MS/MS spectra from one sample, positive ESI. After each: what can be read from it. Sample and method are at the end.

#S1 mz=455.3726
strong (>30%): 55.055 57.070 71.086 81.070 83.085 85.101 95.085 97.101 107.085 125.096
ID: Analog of Bis(2-ethylhexyl) nonanedioate (CCCCC(CC)COC(=O)CCCCCCCC(=O)OCC(CC)CCCC); mass difference +42.0106, +C2H2O. Likely C27H50O5, observed as [M+H]+. The link is tentative. Eluted at 519 s.
Assigned peaks: 125.096 C8H13O+; 107.085 C8H11+; 97.101 C7H13+; 83.085 C6H11+; 81.070 C6H9+; 71.086 C5H11+; 57.070 C4H9+; 55.055 C4H7+

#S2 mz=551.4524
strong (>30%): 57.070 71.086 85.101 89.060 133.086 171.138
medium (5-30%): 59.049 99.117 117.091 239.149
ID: Ion formula C30H63O8+; adduct and structure open. (p = 0.97). Eluted at 523 s.
Assigned peaks: 239.149 C10H23O6+; 171.138 C10H19O2+; 117.091 C6H13O2+; 99.117 C7H15+; 85.101 C6H13+; 71.086 C5H11+; 59.049 C3H7O+; 57.070 C4H9+

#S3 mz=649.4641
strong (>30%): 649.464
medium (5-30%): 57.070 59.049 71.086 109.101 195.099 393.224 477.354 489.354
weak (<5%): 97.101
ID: C36H66NaO8+; most likely C36H66O8 as [M+Na]+. No structure assigned. (p = 0.96). Eluted at 574 s.
Assigned peaks: 649.464 precursor; 489.354 C28H50NaO5+; 477.354 C27H50NaO5+; 393.224 C20H34NaO6+; 195.099 C9H16NaO3+; 109.101 C8H13+; 97.101 C7H13+; 71.086 C5H11+; 59.049 C3H7O+; 57.070 C4H9+

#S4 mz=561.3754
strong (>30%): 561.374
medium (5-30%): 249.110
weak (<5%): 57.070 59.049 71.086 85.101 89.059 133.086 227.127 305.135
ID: C31H54NaO7+; most likely C31H54O7 as [M+Na]+. No structure assigned. Class: Glycerolipids. Another ion of the same compound would help confirm this. (p = 0.91). Eluted at 538 s.
Assigned peaks: 561.374 precursor; 305.135 C15H22NaO5+; 249.110 C12H18NaO4+; 227.127 C12H19O4+; 85.101 C6H13+; 71.086 C5H11+; 59.049 C3H7O+; 57.070 C4H9+

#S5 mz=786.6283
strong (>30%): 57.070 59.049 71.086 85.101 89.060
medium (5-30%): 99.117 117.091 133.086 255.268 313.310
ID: C41H88NO12+; most likely C41H84O12 as [M+NH4]+. No structure assigned. Class: Organooxygen compounds. (p = 0.91). Eluted at 568 s.
Ranked candidates for C41H84O12 [M+NH4]+: CCCCCCCCCCCCOCC(C)OCC(C)OCC(C)OCC(C)OCC(C)OCC(C)OCC(C)OCCOCCOCCOCCO (in silico), p=9%; CCCCCCCCCCCCCCOCC(C)OCC(C)OCC(C)OCC(C)OCC(C)OCCOCCOCCOCCOCCOCCO, p=7%; CCCCCCCCCCCCCOCC(C)OCC(C)OCC(C)OCC(C)OCC(C)OCC(C)OCCOCCOCCOCCOCCO, p=7%; something else, p=77%
Assigned peaks: 313.310 C20H41O2+; 255.268 C17H35O+; 117.091 C6H13O2+; 99.117 C7H15+; 85.101 C6H13+; 71.086 C5H11+; 59.049 C3H7O+; 57.070 C4H9+

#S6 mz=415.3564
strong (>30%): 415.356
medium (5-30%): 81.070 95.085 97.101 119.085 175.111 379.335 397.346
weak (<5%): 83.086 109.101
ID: C28H47O2+; most likely C28H46O2 as [M+H]+. No structure assigned. Class: Steroids and steroid derivatives. (p = 0.84). Eluted at 551 s.
Ranked candidates for C28H46O2 [M+H]+: 7-Ketocampesterol, CC(C)C(C)CCC(C)C1CCC2C3C(=O)C=C4CC(O)CCC4(C)C3CCC12C, p=12%; CC(C)C(C)CCC(C)C1CCC2C3C(C=O)=C4CC(O)CCC4(C)C3CCC12C, p=10%; 5a-Campestan-3,6-dion, CC(C)C(C)CCC(C)C1CCC2C3CC(=O)C4CC(=O)CCC4(C)C3CCC12C, p=4%; CCC(CCCC1CCC2C3C(=O)C=C4CC(O)CCC4(C)C3CCC12C)C(C)C, p=4%; CC(CCCC(C)(C)C)C1CCC2C3C(=O)C=C4CC(O)CCC4(C)C3CCC12C, p=3%; something else, p=67%
Assigned peaks: 415.356 precursor; 397.346 C28H45O+; 379.335 C28H43+; 175.111 C12H15O+; 119.085 C9H11+; 109.101 C8H13+; 97.101 C7H13+; 95.085 C7H11+; 83.086 C6H11+; 81.070 C6H9+

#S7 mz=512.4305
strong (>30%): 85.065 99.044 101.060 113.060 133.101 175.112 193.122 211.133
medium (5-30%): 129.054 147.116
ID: Best ion formula, uncertain: C30H58NO5+. (p = 0.78). Eluted at 582 s.
Assigned peaks: 211.133 C12H19O3+; 193.122 C12H17O2+; 175.112 C12H15O+; 147.116 C11H15+; 133.101 C10H13+; 129.054 C6H9O3+; 113.060 C6H9O2+; 101.060 C5H9O2+; 99.044 C5H7O2+; 85.065 C5H9O+

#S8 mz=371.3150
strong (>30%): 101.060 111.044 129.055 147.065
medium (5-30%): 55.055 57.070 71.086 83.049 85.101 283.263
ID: Di(2-ethylhexyl) adipate, C22H42O4, [M+H]+, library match (level 2). SMILES CCCCC(CC)COC(=O)CCCCC(=O)OCC(CC)CCCC. (Lipids and lipid-like molecules > Fatty Acyls). Eluted at 542 s.
Assigned peaks: 147.065 C6H11O4+; 129.055 C6H9O3+; 111.044 C6H7O2+; 101.060 C5H9O2+; 83.049 C5H7O+; 71.086 C5H11+; 57.070 C4H9+ from *CCCC; 55.055 C4H7+

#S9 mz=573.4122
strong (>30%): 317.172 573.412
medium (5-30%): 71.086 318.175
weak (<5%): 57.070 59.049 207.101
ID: C33H58NaO6+; most likely C33H58O6 as [M+Na]+. No structure assigned. (p = 0.96). Eluted at 582 s.
Assigned peaks: 573.412 precursor; 317.172 C17H26NaO4+; 71.086 C5H11+

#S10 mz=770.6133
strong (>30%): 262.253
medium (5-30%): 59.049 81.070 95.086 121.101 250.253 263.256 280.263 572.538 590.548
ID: C44H84NO9+; most likely C44H83NO9 as [M+H]+. No structure assigned. Class: Sphingolipids. (p = 0.97). Eluted at 629 s.
Assigned peaks: 572.538 C38H70NO2+; 280.263 C18H34NO+; 262.253 C18H32N+; 250.253 C17H32N+; 121.101 C9H13+; 95.086 C7H11+; 81.070 C6H9+; 59.049 C3H7O+

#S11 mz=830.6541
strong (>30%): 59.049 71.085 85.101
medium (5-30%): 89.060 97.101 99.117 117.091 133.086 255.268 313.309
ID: C43H92NO13+; most likely C43H88O13 as [M+NH4]+. No structure assigned. Class: Organooxygen compounds. (p = 0.93). Eluted at 564 s.
Ranked candidates for C43H88O13 [M+NH4]+: CCCCCCCCCCCCCCOCC(C)OCC(C)OCC(C)OCC(C)OCC(C)OCCOCCOCCOCCOCCOCCOCCO (in silico), p=17%; CCCCCCCCCCCCCOCC(C)OCC(C)OCC(C)OCC(C)OCC(C)OCC(C)OCCOCCOCCOCCOCCOCCO, p=5%; something else, p=78%
Assigned peaks: 313.309 C20H41O2+; 255.268 C17H35O+; 133.086 C6H13O3+; 117.091 C6H13O2+; 99.117 C7H15+; 97.101 C7H13+; 89.060 C4H9O2+; 85.101 C6H13+; 71.085 C5H11+; 59.049 C3H7O+

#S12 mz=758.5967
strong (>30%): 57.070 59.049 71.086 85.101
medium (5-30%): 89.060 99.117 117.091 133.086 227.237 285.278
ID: C39H84NO12+; most likely C39H80O12 as [M+NH4]+. No structure assigned. Class: Organooxygen compounds. (p = 0.91). Eluted at 527 s.
Ranked candidates for C39H80O12 [M+NH4]+: CCCCCCCCCCCCOCC(C)OCC(C)OCC(C)OCC(C)OCC(C)OCCOCCOCCOCCOCCOCCO, p=49%; something else, p=51%
Assigned peaks: 285.278 C18H37O2+; 227.237 C15H31O+; 133.086 C6H13O3+; 117.091 C6H13O2+; 99.117 C7H15+; 89.060 C4H9O2+; 85.101 C6H13+; 71.086 C5H11+; 59.049 C3H7O+; 57.070 C4H9+

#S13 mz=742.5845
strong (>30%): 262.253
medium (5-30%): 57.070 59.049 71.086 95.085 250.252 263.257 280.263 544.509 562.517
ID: Lipid HexCer 36:2;O3 (C42H79NO9, [M+H]+); chains and positions are not fixed. (p = 0.93). Eluted at 601 s.
Assigned peaks: 544.509 C36H66NO2+; 280.263 C18H34NO+; 262.253 C18H32N+; 95.085 C7H11+; 71.086 C5H11+; 59.049 C3H7O+; 57.070 C4H9+

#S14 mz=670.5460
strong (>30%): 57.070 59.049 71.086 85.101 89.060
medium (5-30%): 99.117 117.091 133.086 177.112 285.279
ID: C35H76NO10+; most likely C35H72O10 as [M+NH4]+. No structure assigned. Class: Organooxygen compounds. (p = 0.98). Eluted at 536 s.
Ranked candidates for C35H72O10 [M+NH4]+: CCCCCCCCCCCCOCC(C)OCC(C)OCC(C)OCC(C)OCC(C)OCCOCCOCCOCCO, p=49%; something else, p=51%
Assigned peaks: 285.279 C18H37O2+; 117.091 C6H13O2+; 99.117 C7H15+; 85.101 C6H13+; 71.086 C5H11+; 59.049 C3H7O+; 57.070 C4H9+

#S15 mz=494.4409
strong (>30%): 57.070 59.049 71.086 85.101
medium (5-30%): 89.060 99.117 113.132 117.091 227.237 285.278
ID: C27H60NO6+; most likely C27H56O6 as [M+NH4]+. No structure assigned. Class: Organooxygen compounds. (p = 0.99). Eluted at 544 s.
Ranked candidates for C27H56O6 [M+NH4]+: CCCCCCCCCCCCOCC(C)OCC(C)OCC(C)OCC(C)OCC(C)O (in silico), p=19%; CCCCCCCCCCCCOC(C)COC(C)COC(C)COC(C)COC(C)CO, p=12%; something else, p=69%
Assigned peaks: 227.237 C15H31O+; 117.091 C6H13O2+; 113.132 C8H17+; 99.117 C7H15+; 85.101 C6H13+; 71.086 C5H11+; 59.049 C3H7O+; 57.070 C4H9+

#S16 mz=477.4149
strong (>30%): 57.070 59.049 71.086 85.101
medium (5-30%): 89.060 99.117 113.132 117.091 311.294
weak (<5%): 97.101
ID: C27H57O6+; most likely C27H56O6 as [M+H]+. No structure assigned. Class: Organooxygen compounds. (p = 0.97). Eluted at 545 s.
Ranked candidates for C27H56O6 [M+H]+: CCCCCCCCCCCCOCC(C)OCC(C)OCC(C)OCC(C)OCC(C)O (in silico), p=16%; CCCCCCCCCCCCOC(C)COC(C)COC(C)COC(C)COC(C)CO, p=16%; something else, p=68%
Assigned peaks: 117.091 C6H13O2+; 113.132 C8H17+; 99.117 C7H15+; 97.101 C7H13+; 85.101 C6H13+; 71.086 C5H11+; 59.049 C3H7O+; 57.070 C4H9+

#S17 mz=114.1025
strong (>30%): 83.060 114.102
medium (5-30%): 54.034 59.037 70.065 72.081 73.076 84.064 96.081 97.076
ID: C5H12N3+; most likely C5H11N3 as [M+H]+. No structure assigned. (p = 0.94). Eluted at 709 s.
Assigned peaks: 114.102 precursor; 97.076 C5H9N2+; 83.060 C4H7N2+; 73.076 C3H9N2+; 72.081 C4H10N+; 70.065 C4H8N+; 54.034 C3H4N+

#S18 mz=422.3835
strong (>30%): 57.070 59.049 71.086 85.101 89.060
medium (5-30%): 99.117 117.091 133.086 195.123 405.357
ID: C23H52NO5+; most likely C23H48O5 as [M+NH4]+. No structure assigned. Class: Organooxygen compounds. (p = 0.96). Eluted at 506 s.
Ranked candidates for C23H48O5 [M+NH4]+: CCCCCCCCCCCCOCC(C)OCC(C)OCC(C)OCCO (in silico), p=14%; CCCCCCCCCCCCOCC(C)OCC(C)OCCOCC(C)O (in silico), p=3%; something else, p=83%
Assigned peaks: 405.357 C23H49O5+; 195.123 C8H19O5+; 117.091 C6H13O2+; 99.117 C7H15+; 85.101 C6H13+; 71.086 C5H11+; 59.049 C3H7O+; 57.070 C4H9+

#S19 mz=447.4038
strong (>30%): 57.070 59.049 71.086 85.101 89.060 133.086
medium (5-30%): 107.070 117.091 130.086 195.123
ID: C26H55O5+; most likely C26H54O5 as [M+H]+. No structure assigned. Class: Organooxygen compounds. (p = 0.95). Eluted at 568 s.
Ranked candidates for C26H54O5 [M+H]+: CCCCCCCCCCCCCCOCC(C)OCC(C)OCC(C)OCC(C)O (in silico), p=16%; 2-[2-[2-(2-octadecoxyethoxy)ethoxy]ethoxy]ethanol, CCCCCCCCCCCCCCCCCCOCCOCCOCCOCCO, p=5%; something else, p=79%
Assigned peaks: 195.123 C8H19O5+; 117.091 C6H13O2+; 107.070 C4H11O3+; 85.101 C6H13+; 71.086 C5H11+; 59.049 C3H7O+; 57.070 C4H9+

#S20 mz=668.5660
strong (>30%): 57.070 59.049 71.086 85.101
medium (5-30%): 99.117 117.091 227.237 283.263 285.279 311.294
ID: C36H78NO9+; most likely C36H74O9 as [M+NH4]+. No structure assigned. Class: Organooxygen compounds. (p = 0.95). Eluted at 585 s.
Ranked candidates for C36H74O9 [M+NH4]+: CCCCCCCCCCCCOCC(C)OCC(C)OCC(C)OCC(C)OCC(C)OCC(C)OCC(C)OCC(C)O (in silico), p=13%; CCCCCCCCCCCCOC(C)COC(C)COC(C)COC(C)COC(C)COC(C)COC(C)COC(C)CO, p=13%; CCCCCCCCCCCCCCOCC(C)OCC(C)OCC(C)OCC(C)OCC(C)OCC(C)OCCOCCO, p=4%; something else, p=70%
Assigned peaks: 311.294 C20H39O2+; 285.279 C18H37O2+; 283.263 C18H35O2+; 227.237 C15H31O+; 117.091 C6H13O2+; 99.117 C7H15+; 85.101 C6H13+; 71.086 C5H11+; 59.049 C3H7O+; 57.070 C4H9+

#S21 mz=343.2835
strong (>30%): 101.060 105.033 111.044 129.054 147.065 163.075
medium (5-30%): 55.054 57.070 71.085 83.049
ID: C20H39O4+; most likely C20H38O4 as [M+H]+. No structure assigned. Class: Fatty Acyls. (p = 0.99). Eluted at 509 s.
Ranked candidates for C20H38O4 [M+H]+: 6-oxo-6-tetradecoxyhexanoic acid, CCCCCCCCCCCCCCOC(=O)CCCCC(=O)O, p=45%; 6-(12-methyltridecoxy)-6-oxohexanoic acid, CC(C)CCCCCCCCCCCOC(=O)CCCCC(=O)O, p=5%; something else, p=50%
Assigned peaks: 147.065 C6H11O4+; 129.054 C6H9O3+; 111.044 C6H7O2+; 105.033 C7H5O+; 101.060 C5H9O2+; 83.049 C5H7O+; 71.085 C5H11+; 57.070 C4H9+; 55.054 C4H7+

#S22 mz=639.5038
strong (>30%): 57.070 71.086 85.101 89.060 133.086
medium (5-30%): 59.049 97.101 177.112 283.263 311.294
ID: C34H71O10+; most likely C34H70O10 as [M+H]+. No structure assigned. Class: Organooxygen compounds. (p = 0.96). Eluted at 520 s.
Ranked candidates for C34H70O10 [M+H]+: CCCCCCCCCCCCOCC(C)OCC(C)OCC(C)OCC(C)OCCOCCOCCOCCOCCO, p=10%; CCCCCCCCCCCCCCCCOCCOCCOCCOCCOCCOCCOCCOCCOCCO, p=4%; something else, p=86%
Assigned peaks: 311.294 C20H39O2+; 283.263 C18H35O2+; 97.101 C7H13+; 85.101 C6H13+; 71.086 C5H11+; 59.049 C3H7O+; 57.070 C4H9+

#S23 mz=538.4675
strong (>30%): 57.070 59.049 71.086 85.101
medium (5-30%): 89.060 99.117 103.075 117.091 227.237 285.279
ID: C29H64NO7+; most likely C29H60O7 as [M+NH4]+. No structure assigned. Class: Organooxygen compounds. (p = 0.91). Eluted at 540 s.
Ranked candidates for C29H60O7 [M+NH4]+: CCCCCCCCCCCCCOCC(C)OCC(C)OCC(C)OCC(C)OCCOCCO, p=25%; CCCCCCCCCCCCCCOCC(C)OCC(C)OCC(C)OCCOCCOCCO, p=4%; CCCCCCCCCCCCCCCOCC(C)OCC(C)OCCOCCOCCOCCO, p=3%; something else, p=68%
Assigned peaks: 285.279 C18H37O2+; 227.237 C15H31O+; 117.091 C6H13O2+; 103.075 C5H11O2+; 99.117 C7H15+; 85.101 C6H13+; 71.086 C5H11+; 59.049 C3H7O+; 57.070 C4H9+

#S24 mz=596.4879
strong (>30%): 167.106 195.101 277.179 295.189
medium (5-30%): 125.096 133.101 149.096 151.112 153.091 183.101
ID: C35H66NO6+; most likely C35H62O6 as [M+NH4]+. No structure assigned. (p = 0.94). Eluted at 602 s.
Assigned peaks: 295.189 C17H27O4+; 277.179 C17H25O3+; 195.101 C11H15O3+; 183.101 C10H15O3+; 167.106 C10H15O2+; 153.091 C9H13O2+; 151.112 C10H15O+; 149.096 C10H13O+; 133.101 C10H13+; 125.096 C8H13O+

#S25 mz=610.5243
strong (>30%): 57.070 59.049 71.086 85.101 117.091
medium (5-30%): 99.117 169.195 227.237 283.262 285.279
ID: C33H72NO8+; most likely C33H68O8 as [M+NH4]+. No structure assigned. Class: Organooxygen compounds. (p = 0.93). Eluted at 571 s.
Ranked candidates for C33H68O8 [M+NH4]+: CCCCCCCCCCCCOCC(C)OCC(C)OCC(C)OCC(C)OCC(C)OCC(C)OCC(C)O (in silico), p=13%; CCCCCCCCCCCCOC(C)COC(C)COC(C)COC(C)COC(C)COC(C)COC(C)CO (in silico), p=4%; something else, p=83%
Assigned peaks: 285.279 C18H37O2+; 283.262 C18H35O2+; 227.237 C15H31O+; 169.195 C12H25+; 117.091 C6H13O2+; 99.117 C7H15+; 85.101 C6H13+; 71.086 C5H11+; 59.049 C3H7O+; 57.070 C4H9+

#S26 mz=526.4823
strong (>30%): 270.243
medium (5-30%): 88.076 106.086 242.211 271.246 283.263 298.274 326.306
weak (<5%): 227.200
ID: Ion formula C32H64NO4+; adduct and structure open. Class: Fatty Acyls. (p = 1.00). Eluted at 630 s.
Assigned peaks: 326.306 C20H40NO2+; 298.274 C18H36NO2+; 283.263 C18H35O2+; 270.243 C16H32NO2+; 242.211 C14H28NO2+; 106.086 C4H12NO2+; 88.076 C4H10NO+

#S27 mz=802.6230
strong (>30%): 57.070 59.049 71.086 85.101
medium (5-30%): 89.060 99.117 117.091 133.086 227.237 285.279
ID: C41H88NO13+; most likely C41H84O13 as [M+NH4]+. No structure assigned. Class: Organooxygen compounds. (p = 0.92). Eluted at 525 s.
Ranked candidates for C41H84O13 [M+NH4]+: CCCCCCCCCCCCOCC(C)OCC(C)OCC(C)OCC(C)OCC(C)OCCOCCOCCOCCOCCOCCOCCO (in silico), p=14%; something else, p=86%
Assigned peaks: 285.279 C18H37O2+; 227.237 C15H31O+; 133.086 C6H13O3+; 117.091 C6H13O2+; 99.117 C7H15+; 89.060 C4H9O2+; 85.101 C6H13+; 71.086 C5H11+; 59.049 C3H7O+; 57.070 C4H9+

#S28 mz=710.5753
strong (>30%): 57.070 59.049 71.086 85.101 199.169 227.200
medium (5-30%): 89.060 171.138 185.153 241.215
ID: C38H80NO10+; most likely C38H76O10 as [M+NH4]+. No structure assigned. (p = 0.93). Eluted at 593 s.
Assigned peaks: 241.215 C15H29O2+; 227.200 C14H27O2+; 199.169 C12H23O2+; 185.153 C11H21O2+; 171.138 C10H19O2+; 85.101 C6H13+; 71.086 C5H11+; 59.049 C3H7O+; 57.070 C4H9+

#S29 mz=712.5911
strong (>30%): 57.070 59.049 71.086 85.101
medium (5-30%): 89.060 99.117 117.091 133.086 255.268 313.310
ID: C38H82NO10+; most likely C38H78O10 as [M+NH4]+. No structure assigned. Class: Organooxygen compounds. (p = 0.96). Eluted at 586 s.
Ranked candidates for C38H78O10 [M+NH4]+: CCCCCCCCCCCCCCOCC(C)OCC(C)OCC(C)OCC(C)OCC(C)OCC(C)OCCOCCOCCO, p=15%; something else, p=85%
Assigned peaks: 313.310 C20H41O2+; 255.268 C17H35O+; 117.091 C6H13O2+; 99.117 C7H15+; 85.101 C6H13+; 71.086 C5H11+; 59.049 C3H7O+; 57.070 C4H9+

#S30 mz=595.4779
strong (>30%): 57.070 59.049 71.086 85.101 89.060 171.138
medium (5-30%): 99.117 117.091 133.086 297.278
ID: C32H67O9+; most likely C32H66O9 as [M+H]+. No structure assigned. Class: Organooxygen compounds. (p = 0.94). Eluted at 518 s.
Ranked candidates for C32H66O9 [M+H]+: CCCCCCCCCCCCCCCCOCCOCCOCCOCCOCCOCCOCCOCCO, p=49%; something else, p=51%
Assigned peaks: 297.278 C19H37O2+; 171.138 C10H19O2+; 117.091 C6H13O2+; 99.117 C7H15+; 85.101 C6H13+; 71.086 C5H11+; 59.049 C3H7O+; 57.070 C4H9+

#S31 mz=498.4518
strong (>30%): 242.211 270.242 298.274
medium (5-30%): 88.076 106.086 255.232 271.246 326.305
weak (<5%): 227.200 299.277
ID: Ion formula C30H60NO4+; adduct and structure open. Class: Fatty Acyls. (p = 1.00). Eluted at 599 s.
Assigned peaks: 326.305 C20H40NO2+; 298.274 C18H36NO2+; 270.242 C16H32NO2+; 255.232 C16H31O2+; 242.211 C14H28NO2+; 227.200 C14H27O2+; 106.086 C4H12NO2+; 88.076 C4H10NO+

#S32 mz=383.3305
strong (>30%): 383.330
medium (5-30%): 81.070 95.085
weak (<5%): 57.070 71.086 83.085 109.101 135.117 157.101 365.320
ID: C27H43O+; most likely C27H42O as [M+H]+. No structure assigned. (p = 0.81). Eluted at 553 s.
Ranked candidates for C27H42O [M+H]+: 3,5-cholestadien-7-one, CC(C)CCCC(C)C1CCC2C3C(=O)C=C4C=CCCC4(C)C3CCC12C, p=33%; CC(C)CCCC(C)C1CCC2C3CC=C4CC(O)C=CC4(C)C3=CCC12C, p=17%; something else, p=50%
Assigned peaks: 383.330 precursor; 365.320 C27H41+; 157.101 C12H13+; 135.117 C10H15+; 109.101 C8H13+; 95.085 C7H11+; 83.085 C6H11+; 81.070 C6H9+; 71.086 C5H11+; 57.070 C4H9+

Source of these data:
Source given for the study: built environment
Mass spectrometer: Q Exactive
Sample: material: metal surface swab; surface location: keypad; extract: 50% ethanol; method: C18 positive ESI Q Exactive Plus; setting: office building
Data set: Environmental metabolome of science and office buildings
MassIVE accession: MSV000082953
